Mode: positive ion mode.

{"id": "S1", "precursor": 475.3170, "z": "1+", "peakList": [[75.0448, 14, "C3H7O2+"], [87.0083, 43, "C3H3O3+"], [100.1126, 13, "C6H14N+"], [105.0187, 11, "C3H5O4+"], [143.0341, 99, "C6H7O4+"], [161.0446, 70, "C6H9O5+"], [205.0530, 26], [223.0636, 100, "C14H9NO2+•"], [265.0742, 27], [475.3200, 76, "precursor"]]}
Result: Precursor ion composition C27H43N2O5+; no structure assigned. RT 442 s.

{"id": "S2", "precursor": 512.2496, "z": "1+", "peakList": [[93.0707, 49, "C7H9+"], [161.0961, 45, "C11H13O+"], [182.1543, 100, "C11H20NO+"], [385.1659, 45, "C22H25O6+"], [399.1818, 58, "C23H27O6+"], [417.1936, 52], [445.1881, 56, "C24H29O8+ (loss of CH9NO2)"], [459.1998, 47], [463.2051, 67], [477.2147, 87, "C25H33O9+ (loss of H2O + NH3)"]]}
Result: Ion formula C25H38NO10+; adduct and structure open. RT 447 s.

{"id": "S3", "precursor": 370.2590, "z": "1+", "peakList": [[91.0548, 70, "C7H7+"], [105.0703, 53, "C8H9+"], [117.0702, 84, "C9H9+"], [119.0858, 55, "C9H11+"], [129.0701, 65, "C10H9+"], [131.0857, 100, "C10H11+"], [141.0699, 57, "C11H9+"], [143.0856, 84, "C11H11+"], [145.1013, 65], [157.1013, 78, "C12H13+"]]}
Result: Ion formula C20H36NO5+; adduct and structure open. RT 457 s.

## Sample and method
Source given for the study: environmental samples
Acquired on: Q Exactive
Preparation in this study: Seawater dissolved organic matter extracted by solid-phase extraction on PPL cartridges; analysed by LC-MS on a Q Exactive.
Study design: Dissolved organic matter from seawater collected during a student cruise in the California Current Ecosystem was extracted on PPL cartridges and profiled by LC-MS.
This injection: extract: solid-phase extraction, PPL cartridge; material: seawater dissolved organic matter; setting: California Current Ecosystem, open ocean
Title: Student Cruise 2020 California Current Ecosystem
Tags: DOM, Ocean, CCE
